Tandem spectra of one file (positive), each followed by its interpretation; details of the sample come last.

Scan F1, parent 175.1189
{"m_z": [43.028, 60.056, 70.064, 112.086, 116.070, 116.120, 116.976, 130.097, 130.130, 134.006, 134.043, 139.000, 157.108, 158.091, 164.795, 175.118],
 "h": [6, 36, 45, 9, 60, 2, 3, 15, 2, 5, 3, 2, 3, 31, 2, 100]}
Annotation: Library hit: Arginine; C6H14N4O2; [M+H]+; N=C(N)NCCCC(N)C(=O)O. Compound class: Carboxylic acids and derivatives. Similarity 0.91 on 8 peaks. Observed at 69 s.
Fragment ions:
  70.064 = C4H8N+ (loss of C2H7N3O2)
  112.086 = C5H10N3+ (loss of CH5NO2)
  116.070 = C5H10NO2+ (piece *CCCC(N)C(=O)O)
  130.097 = C5H12N3O+ (loss of CH3NO)
  157.108 = C6H13N4O+ (loss of H2O)
  158.091 = C6H12N3O2+ (loss of NH3)
  175.118 = C6H15N4O2+ precursor

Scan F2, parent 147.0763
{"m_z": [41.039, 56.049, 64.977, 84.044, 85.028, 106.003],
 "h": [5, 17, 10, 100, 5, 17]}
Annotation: [M+H]+ of C5H10N2O3: Glutamine, NC(=O)CCC(N)C(=O)O. Likely class: Carboxylic acids and derivatives. Observed at 70 s.
Ranked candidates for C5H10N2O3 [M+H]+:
  Glutamine, NC(=O)CCC(N)C(=O)O, p=91%
  none of these, p=9%
Fragment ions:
  41.039 = C3H5+ (loss of C2H6N2O3)
  56.049 = C3H6N+ (loss of C2H5NO3)
  84.044 = C4H6NO+ (loss of CH5NO2)
  85.028 = C4H5O2+ (loss of CH6N2O)

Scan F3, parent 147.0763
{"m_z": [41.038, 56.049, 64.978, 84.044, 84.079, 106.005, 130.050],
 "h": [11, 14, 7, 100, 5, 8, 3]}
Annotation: [M+H]+ of C5H10N2O3: Glutamine, NC(=O)CCC(N)C(=O)O. Likely class: Carboxylic acids and derivatives. Observed at 57 s.
Ranked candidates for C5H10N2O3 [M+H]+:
  Glutamine, NC(=O)CCC(N)C(=O)O, p=93%
  none of these, p=7%
Fragment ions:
  41.038 = C3H5+ (loss of C2H6N2O3)
  56.049 = C3H6N+ (loss of C2H5NO3)
  84.044 = C4H6NO+ (loss of CH5NO2)

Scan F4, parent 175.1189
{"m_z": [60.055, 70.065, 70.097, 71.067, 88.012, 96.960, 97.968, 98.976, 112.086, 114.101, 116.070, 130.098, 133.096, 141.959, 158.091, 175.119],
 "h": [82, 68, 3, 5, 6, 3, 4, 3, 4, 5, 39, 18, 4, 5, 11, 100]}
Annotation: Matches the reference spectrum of Arginine. Formula C6H14N4O2, ion [M+H]+, structure N=C(N)NCCCC(N)C(=O)O. Belongs to Carboxylic acids and derivatives. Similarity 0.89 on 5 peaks. Observed at 63 s.
Fragment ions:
  70.065 = C4H8N+ (loss of C2H7N3O2)
  116.070 = C5H10NO2+ (piece *CCCC(N)C(=O)O)
  130.098 = C5H12N3O+ (loss of CH3NO)
  158.091 = C6H12N3O2+ (loss of NH3)
  175.119 = C6H15N4O2+ precursor

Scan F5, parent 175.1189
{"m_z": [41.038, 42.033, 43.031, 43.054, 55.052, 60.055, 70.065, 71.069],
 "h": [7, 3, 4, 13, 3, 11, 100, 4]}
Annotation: C6H14N4O2, seen as [M+H]+. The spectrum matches Arginine, O=C(O)C(N)CCCNC(=N)N (MSI level 2). (Organic acids and derivatives > Carboxylic acids and derivatives). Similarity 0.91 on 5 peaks. Observed at 57 s.
Fragment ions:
  41.038 = C3H5+ (loss of C3H10N4O2)
  43.054 = C3H7+ (loss of C3H8N4O2)
  70.065 = C4H8N+ (loss of C2H7N3O2)

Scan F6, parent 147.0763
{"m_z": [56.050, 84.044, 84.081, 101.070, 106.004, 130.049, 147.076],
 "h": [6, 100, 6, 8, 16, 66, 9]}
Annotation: Neutral formula C5H10N2O3 ([M+H]+); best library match Glutamine, SMILES N=C(O)CCC(N)C(=O)O. Belongs to Organic acids and derivatives > Carboxylic acids and derivatives. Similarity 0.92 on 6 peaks. Observed at 57 s.
Fragment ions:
  56.050 = C3H6N+ (loss of C2H5NO3)
  84.044 = C4H6NO+ (loss of CH5NO2)
  101.070 = C4H9N2O+ (loss of CH2O2)
  130.049 = C5H8NO3+ (loss of NH3)
  147.076 = C5H11N2O3+ precursor

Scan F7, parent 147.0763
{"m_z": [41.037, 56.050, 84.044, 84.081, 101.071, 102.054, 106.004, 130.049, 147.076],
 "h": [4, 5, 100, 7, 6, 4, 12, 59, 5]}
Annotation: Level 2: Glutamine | C5H10N2O3 | [M+H]+ | N=C(O)CCC(N)C(=O)O. (Organic acids and derivatives / Carboxylic acids and derivatives). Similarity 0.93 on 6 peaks. Observed at 59 s.
Fragment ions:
  56.050 = C3H6N+ (loss of C2H5NO3)
  84.044 = C4H6NO+ (loss of CH5NO2)
  101.071 = C4H9N2O+ (loss of CH2O2)
  102.054 = C4H8NO2+ (loss of CH3NO)
  130.049 = C5H8NO3+ (loss of NH3)
  147.076 = C5H11N2O3+ precursor

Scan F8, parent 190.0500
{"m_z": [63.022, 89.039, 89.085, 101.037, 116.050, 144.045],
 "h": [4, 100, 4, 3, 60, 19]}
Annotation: Level 2: Kynurenic acid | C10H7NO3 | [M+H]+ | O=C(O)c1cc(=O)c2ccccc2[nH]1. (Organoheterocyclic compounds > Quinolines and derivatives). Observed at 70 s.
Fragment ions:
  63.022 = C5H3+ (loss of C5H5NO3)
  89.039 = C7H5+ (loss of C3H3NO3)
  101.037 = C8H5+ (loss of C2H3NO3)
  116.050 = C8H6N+ (loss of C2H2O3)
  144.045 = C9H6NO+ (loss of CH2O2)

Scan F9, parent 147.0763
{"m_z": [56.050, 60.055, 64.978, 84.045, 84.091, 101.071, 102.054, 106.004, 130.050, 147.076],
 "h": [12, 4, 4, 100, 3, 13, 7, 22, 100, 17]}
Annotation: Putatively Glutamine (C5H10N2O3, [M+H]+): C(=N)(O)CCC(N)C(=O)O. (Carboxylic acids and derivatives). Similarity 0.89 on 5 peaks. Observed at 65 s.
Fragment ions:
  56.050 = C3H6N+ (loss of C2H5NO3)
  84.045 = C4H6NO+ (loss of CH5NO2)
  101.071 = C4H9N2O+ (loss of CH2O2)
  102.054 = C4H8NO2+ (loss of CH3NO)
  130.050 = C5H8NO3+ (loss of NH3)
  147.076 = C5H11N2O3+ precursor

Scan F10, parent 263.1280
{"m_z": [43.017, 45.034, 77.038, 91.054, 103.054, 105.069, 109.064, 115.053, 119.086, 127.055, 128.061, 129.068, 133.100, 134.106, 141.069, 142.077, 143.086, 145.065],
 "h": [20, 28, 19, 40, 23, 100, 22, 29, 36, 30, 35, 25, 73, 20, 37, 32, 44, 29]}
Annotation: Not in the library, but it fragments like 5,8-Dihydroxy-3,5,8-trimethyl-4a,5,6,7,7a,8,9,9a-octahydroazuleno[6,5-b]furan-2(4H)-one (CC1=C2CC3C(CCC3(C)O)C(C)(O)CC2OC1=O) offset by -4.0313 = -H4. That gives C15H18O4 ([M+H]+). The scaffold is a hypothesis. Observed at 52 s.
Fragment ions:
  43.017 = C2H3O+
  77.038 = C6H5+ (loss of C9H14O4)
  91.054 = C7H7+ (loss of C8H12O4)
  103.054 = C8H7+ (loss of C7H12O4)
  105.069 = C8H9+ (loss of C7H10O4)
  109.064 = C7H9O+ (loss of C8H10O3)
  115.053 = C9H7+ (loss of C6H12O4)
  119.086 = C9H11+ (loss of C6H8O4)
  127.055 = C10H7+ (loss of C5H12O4)
  128.061 = C10H8+•
  129.068 = C10H9+ (loss of C5H10O4)
  133.100 = C10H13+ (loss of C5H6O4)
  141.069 = C11H9+ (loss of C4H10O4)
  142.077 = C11H10+•
  143.086 = C11H11+ (loss of C4H8O4)
  145.065 = C10H9O+ (loss of C5H10O3)

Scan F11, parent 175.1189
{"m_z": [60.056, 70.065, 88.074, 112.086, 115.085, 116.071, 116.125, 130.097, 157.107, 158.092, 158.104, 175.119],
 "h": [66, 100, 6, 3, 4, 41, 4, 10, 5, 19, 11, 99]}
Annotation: [M+H]+ of Arginine (C6H14N4O2); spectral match. N=C(N)NCCCC(N)C(=O)O. (Organic acids and derivatives > Carboxylic acids and derivatives). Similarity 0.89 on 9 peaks. Observed at 65 s.
Fragment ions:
  70.065 = C4H8N+ (loss of C2H7N3O2)
  112.086 = C5H10N3+ (loss of CH5NO2)
  115.085 = C5H11N2O+ (loss of CH4N2O)
  116.071 = C5H10NO2+ (piece *CCCC(N)C(=O)O)
  130.097 = C5H12N3O+ (loss of CH3NO)
  158.092 = C6H12N3O2+ (loss of NH3)
  175.119 = C6H15N4O2+ precursor

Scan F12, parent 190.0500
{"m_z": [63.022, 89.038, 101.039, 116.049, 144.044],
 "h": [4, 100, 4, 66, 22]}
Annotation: Neutral formula C10H7NO3 ([M+H]+); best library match Kynurenic acid, SMILES O=C(O)c1cc(=O)c2ccccc2[nH]1. Compound class: Organoheterocyclic compounds > Quinolines and derivatives. Observed at 72 s.
Fragment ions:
  63.022 = C5H3+ (loss of C5H5NO3)
  89.038 = C7H5+ (loss of C3H3NO3)
  101.039 = C8H5+ (loss of C2H3NO3)
  116.049 = C8H6N+ (loss of C2H2O3)
  144.044 = C9H6NO+ (loss of CH2O2)

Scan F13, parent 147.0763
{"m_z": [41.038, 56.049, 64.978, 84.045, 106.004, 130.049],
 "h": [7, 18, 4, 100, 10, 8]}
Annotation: [M+H]+ of C5H10N2O3: Glutamine, NC(=O)CCC(N)C(=O)O. Likely class: Carboxylic acids and derivatives. Observed at 75 s.
Ranked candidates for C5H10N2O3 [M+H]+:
  Glutamine, NC(=O)CCC(N)C(=O)O, p=92%
  none of these, p=8%
Fragment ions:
  41.038 = C3H5+ (loss of C2H6N2O3)
  56.049 = C3H6N+ (loss of C2H5NO3)
  84.045 = C4H6NO+ (loss of CH5NO2)
  130.049 = C5H8NO3+ (loss of NH3)

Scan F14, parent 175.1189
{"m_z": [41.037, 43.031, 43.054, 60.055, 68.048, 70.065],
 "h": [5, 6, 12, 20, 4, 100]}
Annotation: [M+H]+ of Arginine (C6H14N4O2); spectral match. N=C(N)NCCCC(N)C(=O)O. (Organic acids and derivatives > Carboxylic acids and derivatives). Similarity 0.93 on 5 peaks. Observed at 65 s.
Fragment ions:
  43.054 = C3H7+ (loss of C3H8N4O2)
  70.065 = C4H8N+ (loss of C2H7N3O2)

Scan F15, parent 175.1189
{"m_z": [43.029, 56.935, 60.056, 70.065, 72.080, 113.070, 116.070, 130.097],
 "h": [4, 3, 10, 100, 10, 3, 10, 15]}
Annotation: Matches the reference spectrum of Arginine. Formula C6H14N4O2, ion [M+H]+, structure N=C(N)NCCCC(N)C(=O)O. Compound class: Carboxylic acids and derivatives. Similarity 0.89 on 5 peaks. Observed at 69 s.
Fragment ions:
  70.065 = C4H8N+ (loss of C2H7N3O2)
  72.080 = C4H10N+ (loss of C2H5N3O2)
  116.070 = C5H10NO2+ (piece *CCCC(N)C(=O)O)
  130.097 = C5H12N3O+ (loss of CH3NO)

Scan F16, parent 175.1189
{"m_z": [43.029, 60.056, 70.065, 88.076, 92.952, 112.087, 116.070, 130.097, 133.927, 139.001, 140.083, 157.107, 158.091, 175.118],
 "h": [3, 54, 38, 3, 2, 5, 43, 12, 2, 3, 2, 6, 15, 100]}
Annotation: Level 2: Arginine | C6H14N4O2 | [M+H]+ | N=C(N)NCCCC(N)C(=O)O. (Organic acids and derivatives / Carboxylic acids and derivatives). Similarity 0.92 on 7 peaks. Observed at 55 s.
Fragment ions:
  70.065 = C4H8N+ (loss of C2H7N3O2)
  112.087 = C5H10N3+ (loss of CH5NO2)
  116.070 = C5H10NO2+ (piece *CCCC(N)C(=O)O)
  130.097 = C5H12N3O+ (loss of CH3NO)
  157.107 = C6H13N4O+ (loss of H2O)
  158.091 = C6H12N3O2+ (loss of NH3)
  175.118 = C6H15N4O2+ precursor

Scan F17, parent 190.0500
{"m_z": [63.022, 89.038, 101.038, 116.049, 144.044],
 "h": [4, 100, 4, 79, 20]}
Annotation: Kynurenic acid, C10H7NO3, [M+H]+, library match (level 2). SMILES O=C(O)c1cc(=O)c2ccccc2[nH]1. Compound class: Quinolines and derivatives. Observed at 74 s.
Fragment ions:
  63.022 = C5H3+ (loss of C5H5NO3)
  89.038 = C7H5+ (loss of C3H3NO3)
  101.038 = C8H5+ (loss of C2H3NO3)
  116.049 = C8H6N+ (loss of C2H2O3)
  144.044 = C9H6NO+ (loss of CH2O2)

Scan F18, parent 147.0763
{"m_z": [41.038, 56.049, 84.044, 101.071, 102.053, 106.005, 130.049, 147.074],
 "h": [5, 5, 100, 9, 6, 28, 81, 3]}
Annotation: C5H10N2O3, seen as [M+H]+. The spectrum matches Glutamine, N=C(O)CCC(N)C(=O)O (MSI level 2). Compound class: Organic acids and derivatives / Carboxylic acids and derivatives. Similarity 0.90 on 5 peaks. Observed at 67 s.
Fragment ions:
  56.049 = C3H6N+ (loss of C2H5NO3)
  84.044 = C4H6NO+ (loss of CH5NO2)
  101.071 = C4H9N2O+ (loss of CH2O2)
  130.049 = C5H8NO3+ (loss of NH3)

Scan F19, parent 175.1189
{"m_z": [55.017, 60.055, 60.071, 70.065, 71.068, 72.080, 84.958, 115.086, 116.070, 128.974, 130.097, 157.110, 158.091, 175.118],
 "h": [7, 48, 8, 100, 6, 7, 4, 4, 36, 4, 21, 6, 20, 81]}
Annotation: C6H14N4O2, seen as [M+H]+. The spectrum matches Arginine, C(=N)(N)NCCCC(N)C(=O)O (MSI level 2). Class: Organic acids and derivatives > Carboxylic acids and derivatives. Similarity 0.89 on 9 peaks. Observed at 67 s.
Fragment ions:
  70.065 = C4H8N+ (loss of C2H7N3O2)
  72.080 = C4H10N+ (loss of C2H5N3O2)
  115.086 = C5H11N2O+ (loss of CH4N2O)
  116.070 = C5H10NO2+ (piece *CCCC(N)C(=O)O)
  130.097 = C5H12N3O+ (loss of CH3NO)
  158.091 = C6H12N3O2+ (loss of NH3)
  175.118 = C6H15N4O2+ precursor

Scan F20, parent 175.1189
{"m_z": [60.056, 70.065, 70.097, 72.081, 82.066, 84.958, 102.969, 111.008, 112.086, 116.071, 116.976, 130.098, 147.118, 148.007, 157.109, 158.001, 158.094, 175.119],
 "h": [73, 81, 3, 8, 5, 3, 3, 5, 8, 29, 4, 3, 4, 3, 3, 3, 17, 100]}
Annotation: [M+H]+, C6H14N4O2, N=C(N)NCCCC(N)C(=O)O, Arginine [level 2]. (Organic acids and derivatives > Carboxylic acids and derivatives). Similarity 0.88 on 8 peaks. Observed at 59 s.
Fragment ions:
  70.065 = C4H8N+ (loss of C2H7N3O2)
  72.081 = C4H10N+ (loss of C2H5N3O2)
  112.086 = C5H10N3+ (loss of CH5NO2)
  116.071 = C5H10NO2+ (piece *CCCC(N)C(=O)O)
  130.098 = C5H12N3O+ (loss of CH3NO)
  157.109 = C6H13N4O+ (loss of H2O)
  175.119 = C6H15N4O2+ precursor

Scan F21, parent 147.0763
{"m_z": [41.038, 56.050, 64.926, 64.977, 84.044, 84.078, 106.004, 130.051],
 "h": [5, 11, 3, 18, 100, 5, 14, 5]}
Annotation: [M+H]+ of C5H10N2O3: Glutamine, NC(=O)CCC(N)C(=O)O. Likely class: Carboxylic acids and derivatives. Observed at 65 s.
Ranked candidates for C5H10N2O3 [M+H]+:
  Glutamine, NC(=O)CCC(N)C(=O)O, p=91%
  none of these, p=9%
Fragment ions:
  41.038 = C3H5+ (loss of C2H6N2O3)
  56.050 = C3H6N+ (loss of C2H5NO3)
  84.044 = C4H6NO+ (loss of CH5NO2)
  130.051 = C5H8NO3+ (loss of NH3)

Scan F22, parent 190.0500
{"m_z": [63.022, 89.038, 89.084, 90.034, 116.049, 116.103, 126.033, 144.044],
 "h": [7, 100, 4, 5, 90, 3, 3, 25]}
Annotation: [M+H]+, C10H7NO3, c1cccc2c(=O)cc(C(=O)O)[nH]c12, Kynurenic acid [level 2]. Belongs to Organoheterocyclic compounds > Quinolines and derivatives. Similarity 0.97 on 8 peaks. Observed at 68 s.
Fragment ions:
  63.022 = C5H3+ (loss of C5H5NO3)
  89.038 = C7H5+ (loss of C3H3NO3)
  90.034 = C6H4N+ (loss of C4H4O3)
  116.049 = C8H6N+ (loss of C2H2O3)
  144.044 = C9H6NO+ (loss of CH2O2)

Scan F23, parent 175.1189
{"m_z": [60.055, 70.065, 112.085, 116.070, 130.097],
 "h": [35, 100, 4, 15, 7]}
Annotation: Putatively Arginine (C6H14N4O2, [M+H]+): N=C(N)NCCCC(N)C(=O)O. Belongs to Organic acids and derivatives / Carboxylic acids and derivatives. Observed at 63 s.
Fragment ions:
  70.065 = C4H8N+ (loss of C2H7N3O2)
  116.070 = C5H10NO2+ (piece *CCCC(N)C(=O)O)
  130.097 = C5H12N3O+ (loss of CH3NO)

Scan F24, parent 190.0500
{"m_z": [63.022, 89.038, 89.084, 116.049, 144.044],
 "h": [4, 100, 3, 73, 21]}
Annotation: C10H7NO3, seen as [M+H]+. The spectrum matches Kynurenic acid, O=C(O)c1cc(=O)c2ccccc2[nH]1 (MSI level 2). (Organoheterocyclic compounds > Quinolines and derivatives). Observed at 66 s.
Fragment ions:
  63.022 = C5H3+ (loss of C5H5NO3)
  89.038 = C7H5+ (loss of C3H3NO3)
  116.049 = C8H6N+ (loss of C2H2O3)
  144.044 = C9H6NO+ (loss of CH2O2)

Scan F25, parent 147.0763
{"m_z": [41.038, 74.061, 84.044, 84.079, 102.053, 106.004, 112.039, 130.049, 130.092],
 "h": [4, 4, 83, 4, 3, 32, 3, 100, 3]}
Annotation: Neutral formula C5H10N2O3 ([M+H]+); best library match Glutamine, SMILES N=C(O)CCC(N)C(=O)O. (Organic acids and derivatives > Carboxylic acids and derivatives). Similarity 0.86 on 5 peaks. Observed at 73 s.
Fragment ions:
  84.044 = C4H6NO+ (loss of CH5NO2)
  130.049 = C5H8NO3+ (loss of NH3)

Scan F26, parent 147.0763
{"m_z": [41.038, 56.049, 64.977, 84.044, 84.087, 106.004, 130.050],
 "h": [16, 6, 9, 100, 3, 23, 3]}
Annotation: Tentative: Glutamine (C5H10N2O3, [M+H]+), N=C(O)CCC(N)C(=O)O, or a close isomer. Class: Organic acids and derivatives / Carboxylic acids and derivatives. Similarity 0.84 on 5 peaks. Observed at 67 s.
Fragment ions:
  41.038 = C3H5+ (loss of C2H6N2O3)
  56.049 = C3H6N+ (loss of C2H5NO3)
  84.044 = C4H6NO+ (loss of CH5NO2)
  130.050 = C5H8NO3+ (loss of NH3)

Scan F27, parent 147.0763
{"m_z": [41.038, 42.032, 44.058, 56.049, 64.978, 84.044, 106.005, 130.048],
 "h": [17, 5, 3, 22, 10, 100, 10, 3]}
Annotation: [M+H]+ of C5H10N2O3: Glutamine, NC(=O)CCC(N)C(=O)O. Likely class: Carboxylic acids and derivatives. Observed at 73 s.
Ranked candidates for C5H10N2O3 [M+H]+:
  Glutamine, NC(=O)CCC(N)C(=O)O, p=92%
  none of these, p=8%
Fragment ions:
  41.038 = C3H5+ (loss of C2H6N2O3)
  56.049 = C3H6N+ (loss of C2H5NO3)
  84.044 = C4H6NO+ (loss of CH5NO2)

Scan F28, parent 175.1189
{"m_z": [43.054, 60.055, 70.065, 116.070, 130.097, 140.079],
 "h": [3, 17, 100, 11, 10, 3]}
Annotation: [M+H]+, C6H14N4O2, N=C(N)NCCCC(N)C(=O)O, Arginine [level 2]. (Organic acids and derivatives > Carboxylic acids and derivatives). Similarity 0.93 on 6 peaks. Observed at 65 s.
Fragment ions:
  70.065 = C4H8N+ (loss of C2H7N3O2)
  116.070 = C5H10NO2+ (piece *CCCC(N)C(=O)O)
  130.097 = C5H12N3O+ (loss of CH3NO)

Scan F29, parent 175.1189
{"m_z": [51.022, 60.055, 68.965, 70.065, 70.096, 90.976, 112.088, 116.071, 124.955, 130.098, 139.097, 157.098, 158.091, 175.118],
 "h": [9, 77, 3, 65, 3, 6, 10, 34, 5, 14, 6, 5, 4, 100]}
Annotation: Putatively Arginine (C6H14N4O2, [M+H]+): N=C(N)NCCCC(N)C(=O)O. Compound class: Organic acids and derivatives > Carboxylic acids and derivatives. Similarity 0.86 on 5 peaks. Observed at 75 s.
Fragment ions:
  70.065 = C4H8N+ (loss of C2H7N3O2)
  116.071 = C5H10NO2+ (piece *CCCC(N)C(=O)O)
  130.098 = C5H12N3O+ (loss of CH3NO)
  158.091 = C6H12N3O2+ (loss of NH3)
  175.118 = C6H15N4O2+ precursor

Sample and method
Species: Thapsia garganica
Preparation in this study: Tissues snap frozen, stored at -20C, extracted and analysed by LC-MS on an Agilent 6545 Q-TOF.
Title: Thapsia Chemical Defense
Accession: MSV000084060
